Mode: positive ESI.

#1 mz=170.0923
110.072  100 (C5H8N3+ (C2H4O2 lost)), 170.093  23 (C7H12N3O2+ (precursor)),
129.021  19, 99.045  9 (C5H7O2+ (C2H5N3 lost)),
117.055  8, 128.019  6,
124.007  4, 83.061  4 (C4H7N2+ (C3H5NO2 lost)),
128.071  4 (C6H10NO2+ (CH2N2 lost))
Annotation: C7H12N3O2+; most likely C7H11N3O2 as [M+H]+. No structure assigned. Confidence 0.95. Retention time: 35 s.
Chance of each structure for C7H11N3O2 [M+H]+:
- Histidine methyl ester, COC(=O)C(N)Cc1c[nH]cn1: 29%
- CC(=O)OC(N)Cc1cnc[nH]1 (in silico): 4%
- something else: 67%

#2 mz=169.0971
169.097  100 (C8H13N2O2+ (precursor)), 109.065  33 (C7H9O+ (CH4N2O lost)),
81.070  16 (C6H9+ (C2H4N2O2 lost)), 123.081  15,
128.019  8, 109.076  7 (C6H9N2+ (C2H4O2 lost)),
109.102  7, 110.084  6,
123.117  6, 95.086  5 (C7H11+ (CH2N2O2 lost)),
111.044  4 (C6H7O2+ (C2H6N2 lost)), 79.055  4 (C6H7+ (C2H6N2O2 lost)),
137.071  4 (C7H9N2O+ (CH4O lost)), 151.039  4
Annotation: The ion is C8H13N2O2+. Confidence 1.00. Retention time: 48 s.

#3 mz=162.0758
102.055  100 (C4H8NO2+ (C2H4O2 lost)), 130.086  87,
88.040  28 (C3H6NO2+ (C3H6O2 lost)), 112.076  20,
84.081  12 (C5H10N+ (CH2O4 lost)), 84.045  9 (C4H6NO+ (C2H6O3 lost)),
85.065  6 (C5H9O+ (CH3NO3 lost)), 116.071  6 (C5H10NO2+ (CH2O2 lost)),
162.076  6 (C6H12NO4+ (precursor)), 130.050  5 (C5H8NO3+ (CH4O lost))
Annotation: C6H12NO4+; most likely C6H11NO4 as [M+H]+. No structure assigned. Confidence 0.96. Retention time: 51 s.

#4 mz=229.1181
128.071  100 (C6H10NO2+), 169.097  89 (C8H13N2O2+ (C2H4O2 lost)),
110.060  82 (C6H8NO+), 152.071  48 (C8H10NO2+ (C2H7NO2 lost)),
170.081  47 (C8H12NO3+ (C2H5NO lost)), 151.087  41 (C8H11N2O+ (C2H6O3 lost)),
211.108  40 (C10H15N2O3+ (H2O lost)), 127.087  37 (C6H11N2O+),
111.044  36 (C6H7O2+), 82.066  33 (C5H8N+),
83.050  26 (C5H7O+), 126.055  24 (C6H8NO2+),
109.076  22 (C6H9N2+), 84.045  20 (C4H6NO+)
Annotation: The ion is C10H17N2O4+. Confidence 1.00. Retention time: 81 s.

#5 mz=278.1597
246.134  100 (C11H20NO5+ (CH4O lost)), 111.044  99 (C6H7O2+),
118.086  97 (C5H12NO2+), 129.055  69 (C6H9O3+),
83.050  62 (C5H7O+), 85.029  57 (C4H5O2+),
128.071  50 (C6H10NO2+), 146.081  35 (C6H12NO3+),
228.123  32 (C11H18NO4+ (CH6O2 lost)), 110.060  29 (C6H8NO+),
126.055  23 (C6H8NO2+), 86.061  20 (C4H8NO+),
100.076  16 (C5H10NO+), 228.087  15
Annotation: Lipid: CAR 5:0;O2 (C12H23NO6, [M+H]+). Retention time: 90 s.

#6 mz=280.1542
280.155  100 (C15H22NO4+ (precursor)), 139.039  5 (C7H7O3+),
262.109  5, 262.145  5 (C15H20NO3+ (H2O lost)),
111.044  4 (C6H7O2+), 127.039  4 (C6H7O3+),
182.118  3 (C10H16NO2+ (C5H6O2 lost)), 153.055  3 (C8H9O3+),
234.149  3 (C14H20NO2+ (CH2O2 lost)), 262.071  2,
220.133  2 (C13H18NO2+ (C2H4O2 lost)), 83.050  2 (C5H7O+),
220.098  2 (C12H14NO3+ (C3H8O lost)), 248.092  2
Annotation: The ion is C15H22NO4+. Confidence 1.00. Retention time: 114 s.

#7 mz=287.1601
170.081  100 (C8H12NO3+), 128.071  56 (C6H10NO2+),
111.044  50 (C6H7O2+), 126.055  36 (C6H8NO2+),
118.086  27 (C5H12NO2+), 84.045  27 (C4H6NO+),
110.060  26 (C6H8NO+), 83.050  26 (C5H7O+),
152.071  22 (C8H10NO2+), 82.066  12 (C5H8N+),
270.097  10, 100.076  10 (C5H10NO+),
243.143  10, 98.061  9 (C5H8NO+)
Annotation: The ion is C13H23N2O5+. Confidence 0.98. Retention time: 129 s.

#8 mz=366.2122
174.113  100 (C8H16NO3+), 170.081  38 (C8H12NO3+),
100.076  37 (C5H10NO+), 128.071  21 (C6H10NO2+),
188.092  20 (C8H14NO4+), 111.044  18 (C6H7O2+),
83.050  16 (C5H7O+), 112.076  13 (C6H10NO+),
334.187  13 (C15H28NO7+ (CH4O lost)), 349.139  11,
88.076  11 (C4H10NO+), 126.055  10 (C6H8NO2+),
98.060  9 (C5H8NO+), 348.107  8
Annotation: C16H32NO8+; most likely C16H31NO8 as [M+H]+. No structure assigned. Likely class: Organooxygen compounds. Confidence 0.90. Retention time: 138 s.

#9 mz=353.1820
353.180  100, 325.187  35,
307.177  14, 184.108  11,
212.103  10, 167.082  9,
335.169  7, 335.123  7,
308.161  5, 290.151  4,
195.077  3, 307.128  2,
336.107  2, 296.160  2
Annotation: No annotation. Retention time: 153 s.

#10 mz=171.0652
153.055  100 (C8H9O3+ (H2O lost)), 171.065  87 (C8H11O4+ (precursor)),
111.044  29 (C6H7O2+ (C2H4O2 lost)), 125.060  27 (C7H9O2+ (CH2O2 lost)),
97.029  10 (C5H5O2+ (C3H6O2 lost)), 83.050  6 (C5H7O+ (C3H4O3 lost)),
100.112  6, 157.049  5 (C7H9O4+ (CH2 lost)),
139.039  4 (C7H7O3+ (CH4O lost))
Annotation: The ion is C8H11O4+. Confidence 1.00. Retention time: 192 s.

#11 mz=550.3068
89.060  100 (C4H9O2+), 75.045  87 (C3H7O2+),
117.055  83 (C5H9O3+), 159.065  66 (C7H11O4+),
131.070  62 (C6H11O3+), 163.097  60 (C7H15O4+),
145.086  48 (C7H13O3+), 533.281  38 (C22H45O14+ (NH3 lost)),
113.060  32 (C6H9O2+), 129.055  32 (C6H9O3+),
135.065  22 (C5H11O4+), 219.122  21,
173.081  20 (C8H13O4+), 297.155  16 (C12H25O8+)
Annotation: C22H48NO14+; most likely C22H44O14 as [M+NH4]+. No structure assigned. Confidence 0.99. Retention time: 238 s.

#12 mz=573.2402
144.066  100 (C6H10NO3+), 182.081  85 (C9H12NO3+),
150.055  56 (C8H8NO2+), 84.045  37 (C4H6NO+),
269.113  34 (C12H17N2O5+), 210.076  31 (C10H12NO4+),
227.103  28 (C10H15N2O4+), 122.060  25 (C7H8NO+),
255.097  19 (C11H15N2O5+), 513.219  18 (C22H33N4O10+ (C2H4O2 lost)),
481.193  16 (C21H29N4O9+ (C3H8O3 lost)), 209.092  13 (C10H13N2O3+),
161.092  9 (C6H13N2O3+), 353.135  9 (C16H21N2O7+)
Annotation: The ion is C24H37N4O12+. Likely class: Carboxylic acids and derivatives. Confidence 0.91. Retention time: 242 s.

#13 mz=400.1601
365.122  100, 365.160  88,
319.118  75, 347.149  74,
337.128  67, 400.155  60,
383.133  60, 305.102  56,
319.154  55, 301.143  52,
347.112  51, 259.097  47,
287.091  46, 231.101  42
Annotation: No annotation. Retention time: 285 s.

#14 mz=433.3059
433.306  100 (C25H41N2O4+ (precursor)), 415.295  24 (C25H39N2O3+ (H2O lost)),
170.118  11 (C9H16NO2+), 150.128  7 (C10H16N+),
156.102  6 (C8H14NO2+), 196.133  5 (C11H18NO2+),
110.097  5 (C7H12N+), 161.132  5 (C12H17+),
107.086  4 (C8H11+), 203.143  4 (C14H19O+),
105.070  4 (C8H9+), 93.069  3 (C7H9+),
133.101  3 (C10H13+), 124.112  3 (C8H14N+)
Annotation: C25H41N2O4+; most likely C25H40N2O4 as [M+H]+. No structure assigned. Confidence 0.81. Retention time: 344 s.

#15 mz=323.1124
277.071  100 (C14H13O6+ (C2H6O lost)), 235.060  42 (C12H11O5+ (C4H8O2 lost)),
259.060  38 (C14H11O5+ (C2H8O2 lost)), 217.049  30 (C12H9O4+),
309.097  28 (C15H17O7+ (CH2 lost)), 291.086  23,
149.060  10 (C9H9O2+), 249.075  10 (C13H13O5+ (C3H6O2 lost)),
189.055  9 (C11H9O3+), 175.039  9 (C10H7O3+),
223.060  8 (C11H11O5+), 231.065  7 (C13H11O4+ (C3H8O3 lost)),
203.070  5 (C12H11O3+), 245.117  4 (C15H17O3+ (CH2O4 lost))
Annotation: The ion is C16H19O7+. Confidence 1.00. Retention time: 379 s.

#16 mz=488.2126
421.149  100 (C21H25O9+ (CH9NO2 lost)), 393.155  97 (C20H25O8+ (C2H9NO3 lost)),
361.128  92 (C19H21O7+), 453.177  83 (C22H29O10+ (H2O + NH3 lost)),
439.162  76 (C21H27O10+ (CH7NO lost)), 375.144  75 (C20H23O7+),
333.134  74, 315.123  72,
301.107  67, 403.136  66,
343.118  61 (C19H19O6+), 389.120  58,
379.138  56, 255.102  55 (C16H15O3+)
Annotation: C22H34NO11+; most likely C22H30O11 as [M+NH4]+. No structure assigned. Confidence 0.95. Retention time: 381 s.

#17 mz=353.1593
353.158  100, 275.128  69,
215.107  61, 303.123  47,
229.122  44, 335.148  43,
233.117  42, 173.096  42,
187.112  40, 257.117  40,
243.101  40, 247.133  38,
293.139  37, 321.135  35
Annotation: Unassigned. Retention time: 409 s.

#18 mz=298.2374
298.238  100 (C17H32NO3+ (precursor)), 95.086  16 (C7H11+),
81.070  15 (C6H9+), 236.237  13 (C16H30N+ (CH2O3 lost)),
93.070  10 (C7H9+), 107.086  9 (C8H11+),
121.101  9 (C9H13+), 109.102  9 (C8H13+),
135.117  8 (C10H15+), 203.179  6 (C15H23+ (C2H9NO3 lost)),
147.117  5 (C11H15+), 281.138  5,
133.101  4 (C10H13+), 79.055  4 (C6H7+)
Annotation: The ion is C17H32NO3+. Confidence 1.00. Retention time: 438 s.

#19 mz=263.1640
263.164  100 (C16H23O3+ (precursor)), 147.080  13 (C10H11O+),
161.096  11 (C11H13O+), 189.091  9 (C12H13O2+ (C4H10O lost)),
207.101  9 (C12H15O3+ (C4H8 lost)), 203.143  9 (C14H19O+ (C2H4O2 lost)),
119.086  9 (C9H11+), 245.153  7 (C16H21O2+ (H2O lost)),
133.101  7 (C10H13+), 159.117  6 (C12H15+),
135.080  5, 185.132  5 (C14H17+ (C2H6O3 lost)),
157.101  5 (C12H13+), 105.070  4 (C8H9+)
Annotation: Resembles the [M+H]+ spectrum of Terrecyclic Acid (C=C1C(=O)CC2C3CCC(C(=O)O)C12CC3(C)C, m/z 249.1485); the precursor differs by +CH2. Likely C16H22O3, observed as [M+H]+. The formula is firmer than the structure. Retention time: 455 s.

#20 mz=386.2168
221.117  100 (C13H17O3+), 253.143  72 (C14H21O4+),
179.107  70 (C11H15O2+), 337.128  69,
134.081  69 (C5H12NO3+), 151.112  56 (C10H15O+),
203.107  55 (C13H15O2+), 309.133  50 (C16H21O6+ (C3H11NO lost)),
277.108  45, 354.192  45 (C18H28NO6+ (CH4O lost)),
291.123  40 (C16H19O5+ (C3H13NO2 lost)), 133.101  40 (C10H13+),
231.102  39, 259.097  37
Annotation: Ion formula probably C19H32NO7+. Confidence 0.83. Retention time: 480 s.

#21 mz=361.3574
361.358  100 (C24H45N2+ (precursor)), 81.070  87 (C6H9+),
140.143  28 (C9H18N+), 95.086  23 (C7H11+),
157.170  18 (C9H21N2+), 290.284  14 (C20H36N+ (C4H9N lost)),
137.132  12 (C10H17+), 84.081  11 (C5H10N+),
121.101  9 (C9H13+), 79.055  6 (C6H7+),
344.331  6 (C24H42N+ (NH3 lost)), 109.102  5 (C8H13+),
93.070  5 (C7H9+), 107.086  5 (C8H11+)
Annotation: C24H45N2+; most likely C24H44N2 as [M+H]+. No structure assigned. Confidence 0.97. Retention time: 492 s.
Chance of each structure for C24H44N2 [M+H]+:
- CC(C)=CCCC(C)=CCCC(C)=CCN(CC=C(C)C)CCCCN (in silico): 21%
- something else: 79%

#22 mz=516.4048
127.039  100 (C6H7O3+), 516.405  70 (C32H54NO4+ (precursor)),
145.050  54 (C6H9O4+), 454.404  14 (C31H52NO+ (CH2O3 lost)),
498.394  13 (C32H52NO3+ (H2O lost)), 87.008  10 (C3H3O3+),
456.384  7 (C30H50NO2+ (C2H4O2 lost))
Annotation: Formula only (level 4): ion C32H54NO4+; adduct uncertain. Retention time: 494 s.

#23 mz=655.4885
328.248  100 (C18H34NO4+), 158.118  80 (C8H16NO2+),
176.128  34 (C8H18NO3+), 140.107  16 (C8H14NO+),
310.237  13, 617.450  4
Annotation: The ion is C36H67N2O8+. Confidence 0.99. Retention time: 535 s.

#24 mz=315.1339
241.097  100 (C14H13N2O2+ (C3H6O2 lost)), 283.108  37 (C16H15N2O3+ (CH4O lost)),
213.102  5 (C13H13N2O+), 297.184  4,
135.081  4 (C9H11O+), 265.144  4,
187.112  4 (C13H15O+)
Annotation: C17H19N2O4+; most likely C17H18N2O4 as [M+H]+. No structure assigned. Confidence 0.91. Retention time: 549 s.

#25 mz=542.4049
139.075  100 (C8H11O2+), 123.117  55 (C9H15+),
121.065  54 (C8H9O+), 439.320  48 (C29H43O3+),
81.070  46 (C6H9+), 457.331  46 (C29H45O4+ (CH11NO3 lost)),
475.341  42, 93.070  38 (C7H9+),
133.101  27 (C10H13+), 121.101  25 (C9H13+),
119.086  23 (C9H11+), 171.117  21 (C13H15+),
95.086  20 (C7H11+), 91.055  19 (C7H7+)
Annotation: C30H56NO7+; most likely C30H52O7 as [M+NH4]+. No structure assigned. Confidence 0.95. Retention time: 557 s.

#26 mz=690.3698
215.180  100 (C16H23+), 257.190  75 (C18H25O+),
239.180  64 (C18H23+), 173.133  55 (C13H17+),
229.195  55 (C17H25+), 133.101  52 (C10H13+),
119.086  49 (C9H11+), 145.101  49 (C11H13+),
131.086  45 (C10H11+), 105.070  44 (C8H9+),
85.029  42 (C4H5O2+), 159.117  39 (C12H15+),
91.040  32 (C3H7O3+), 93.070  32 (C7H9+)
Annotation: The ion is C33H56NO14+. Likely class: Glycerolipids. Confidence 0.99. Retention time: 558 s.

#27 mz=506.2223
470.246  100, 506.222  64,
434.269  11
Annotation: No confident match or formula. Retention time: 574 s.

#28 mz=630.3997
630.401  100 (C36H56NO8+ (precursor)), 304.300  79 (C21H38N+),
598.375  35 (C35H52NO7+ (CH4O lost)), 96.045  23 (C5H6NO+),
105.070  16 (C8H9+), 107.086  13 (C8H11+),
95.049  13 (C6H7O+), 95.086  12 (C7H11+),
81.070  12 (C6H9+), 145.101  11 (C11H13+),
93.070  11 (C7H9+), 119.086  11 (C9H11+),
109.065  10 (C7H9O+), 157.101  10 (C12H13+)
Annotation: The ion is C36H56NO8+. Confidence 0.97. Retention time: 587 s.

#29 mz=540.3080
112.112  100 (C7H14N+), 522.298  71 (C28H45NO6P+ (H2O lost)),
540.310  23 (C28H47NO7P+ (precursor)), 424.321  22,
178.159  11 (C12H20N+), 442.332  10 (C28H44NO3+ (H3PO4 lost)),
184.073  8 (C5H15NO4P+), 105.070  7 (C8H9+),
126.128  5 (C8H16N+), 104.107  5 (C5H14NO+)
Annotation: C28H47NO7P+ fits the precursor and fragments; [M+H]+ of C28H46NO7P. Structure not assigned. Retention time: 590 s.

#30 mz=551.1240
91.055  100 (C7H7+), 117.070  91 (C9H9+),
119.086  81 (C9H11+), 105.070  76 (C8H9+),
79.055  75 (C6H7+), 131.086  69 (C10H11+),
93.070  65 (C7H9+), 81.071  53 (C6H9+),
95.086  53 (C7H11+), 107.086  53 (C8H11+),
129.070  47 (C10H9+), 145.101  47 (C11H13+),
157.101  46 (C12H13+), 133.101  44 (C10H13+)
Annotation: The ion is best explained as C21H27O17+. Retention time: 595 s.

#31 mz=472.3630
472.364  100 (C26H50NO6+ (precursor)), 236.149  43 (C10H22NO5+),
107.086  17 (C8H11+), 95.086  10 (C7H11+),
454.352  9, 121.101  8 (C9H13+),
93.070  6 (C7H9+), 144.102  6 (C7H14NO2+),
81.070  6 (C6H9+), 125.096  6 (C8H13O+),
133.101  5 (C10H13+), 109.101  5 (C8H13+),
105.070  5 (C8H9+), 119.086  5 (C9H11+)
Annotation: lyso-DGTS or lyso-DGTA betaine lipid; LDGTS 16:1; C26H49NO6; [M+H]+. Retention time: 604 s.

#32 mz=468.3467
302.284  100 (C21H36N+), 304.298  24,
104.107  20 (C5H14NO+), 84.081  16 (C5H10N+),
138.128  14 (C9H16N+), 430.196  4
Annotation: Formula only (level 4): C30H45NO3, [M+H]+. Retention time: 604 s.

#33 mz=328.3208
310.310  100 (C20H40NO+ (H2O lost)), 261.185  59,
243.174  23, 233.190  20,
293.211  14, 280.301  13 (C19H38N+ (CH4O2 lost)),
95.086  13 (C7H11+), 234.040  12,
158.117  12 (C8H16NO2+), 109.102  11 (C8H13+),
215.179  11, 81.070  11 (C6H9+),
205.122  11, 129.091  10 (C7H13O2+)
Annotation: C20H42NO2+; most likely C20H41NO2 as [M+H]+. No structure assigned. Confidence 0.94. Retention time: 614 s.

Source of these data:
Source given for the study: environmental samples
Instrument: Q Exactive
Material: seawater dissolved organic matter
Setting: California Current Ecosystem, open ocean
Extract: solid-phase extraction, PPL cartridge
Data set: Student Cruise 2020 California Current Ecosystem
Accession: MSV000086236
